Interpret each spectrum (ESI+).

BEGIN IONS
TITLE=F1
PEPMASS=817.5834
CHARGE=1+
161.1329 4 C12H17+
213.1619 6
241.1959 6 C18H25+
319.2438 4
337.2477 5
355.2625 100 C24H35O2+
356.2677 28
373.2732 57 C24H37O3+
374.2810 19 C24H38O3+•
391.2897 4
END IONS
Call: The ion is C48H81O10+. Likely class: Steroids and steroid derivatives. (p = 1.00). It comes off at 238 s.
Candidates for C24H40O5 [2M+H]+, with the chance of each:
cholic acid, CC(CCC(=O)O)C1CCC2C3C(O)CC4CC(O)CCC4(C)C3CC(O)C12C (0.30)
not listed (0.70)

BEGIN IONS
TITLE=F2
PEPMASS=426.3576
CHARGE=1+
85.0282 41 C4H5O2+
89.0589 5
95.0854 2 C7H11+
105.0334 3 C7H5O+
133.0853 4
177.1112 3
367.2855 7
399.1098 2
424.2742 5
426.3583 100 C25H48NO4+ precursor
END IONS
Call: The ion is C25H48NO4+. Likely class: Fatty Acyls. (p = 1.00). It comes off at 335 s.

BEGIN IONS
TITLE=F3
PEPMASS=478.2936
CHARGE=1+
99.9878 16
121.1001 17
141.1252 24
155.0103 17 C3H8O5P+
263.2413 23
306.2807 44
333.1314 16
337.2732 100 C21H37O3+ loss of C2H8NO4P
395.2221 22 C21H34NO4P+•
478.2887 29 C23H45NO7P+ precursor
END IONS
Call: LPE 18:2, C23H44NO7P, [M+H]+; lysophosphatidylethanolamine by its class-specific fragments. It comes off at 297 s.

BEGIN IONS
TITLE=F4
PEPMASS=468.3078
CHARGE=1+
86.0960 38 C5H12N+
104.1066 99 C5H14NO+
124.9996 41 C2H6O4P+
147.1173 15 C11H15+
184.0732 100 C5H15NO4P+
185.0748 16
357.2754 16
449.2626 35
450.2973 22 C22H45NO6P+ loss of H2O
468.3081 98 C22H47NO7P+ precursor
END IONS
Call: [M+H]+ of LPC 14:0, C22H46NO7P (rule-based lipid annotation). The spectrum gives chain length, not branching or attachment site. It comes off at 276 s.

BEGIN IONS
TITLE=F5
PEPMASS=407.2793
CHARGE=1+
197.1343 8
199.1476 7 C15H19+
213.1640 9 C16H21+ loss of C8H18O5
243.1376 19
307.2426 18 C23H31+ loss of CH8O5
335.2386 17
353.2482 100 C24H33O2+ loss of 3 H2O
354.2506 20
371.2588 34 C24H35O3+ loss of 2 H2O
389.2708 19
END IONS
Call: [M+H]+ of 3-alpha-7-beta-12-keto (C24H38O5); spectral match. CC(CCC(=O)O)C1CCC2C3C(O)CC4CC(O)CCC4(C)C3CC(=O)C12C Isomers are not excluded. It comes off at 222 s.

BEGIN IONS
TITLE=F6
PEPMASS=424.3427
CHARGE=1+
85.0282 47 C4H5O2+
93.0696 3 C7H9+
95.0855 3 C7H11+
104.1081 3
135.1188 4
165.1276 2 C11H17O+
265.2490 2
266.2563 2
415.7055 3
424.3428 100
END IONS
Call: The ion is C25H46NO4+. Likely class: Fatty Acyls. (p = 0.96). It comes off at 312 s.

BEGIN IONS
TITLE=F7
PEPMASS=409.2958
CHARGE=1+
81.0704 22 C6H9+
109.1003 24 C8H13+
121.1018 17 C9H13+
133.0992 23
135.1164 16 C10H15+
159.1174 25 C12H15+
337.2514 24 C24H33O+ loss of H8O4
355.2621 100 C24H35O2+ loss of 3 H2O
373.2752 29
407.2421 34
END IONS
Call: The ion is C24H41O5+. Likely class: Steroids and steroid derivatives. (p = 0.97). It comes off at 230 s.
Candidates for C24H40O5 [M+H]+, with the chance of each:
Muricholic acid, CC(CCC(=O)O)C1CCC2C3C(O)C(O)C4CC(O)CCC4(C)C3CCC12C (0.07)
CC(CCC(=O)O)C1CC(O)C2C3CCC4CC(O)CCC4(C)C3C(O)CC12C (0.03)
not listed (0.90)

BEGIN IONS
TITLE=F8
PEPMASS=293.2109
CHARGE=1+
81.0698 14 C6H9+
95.0497 10 C6H7O+ loss of C12H22O2
121.0653 8 C8H9O+ loss of C10H20O2
151.1123 83 C10H15O+ loss of C8H14O2
152.1145 14
159.1175 15 C12H15+ loss of C6H14O3
161.0944 8
177.1274 9 C12H17O+ loss of C6H12O2
275.2016 11
293.2122 100 C18H29O3+ precursor
END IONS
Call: The ion is C18H29O3+. (p = 0.95). It comes off at 297 s.
Candidates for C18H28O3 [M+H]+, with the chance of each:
Mueggelone, CCC=CCC1OC1C=CC1CCCCCCCC(=O)O1 (0.14)
12,13(S)-EOTrE, CCC=CCC1OC1=CC=CCCCCCCCC(=O)O (0.08)
not listed (0.78)

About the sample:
Organism or sample type: Homo sapiens
Acquired on: maXis
Preparation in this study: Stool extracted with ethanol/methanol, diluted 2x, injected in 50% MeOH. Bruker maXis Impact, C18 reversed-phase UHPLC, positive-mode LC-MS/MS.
Material: stool
Clinical group: vaginal birth
Extract: 90% EtOH
Treatment: antibiotic use within <1 month
Project: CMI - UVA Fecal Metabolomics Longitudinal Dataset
Tags: CMI, GNPS, Fecal, Metabolomics
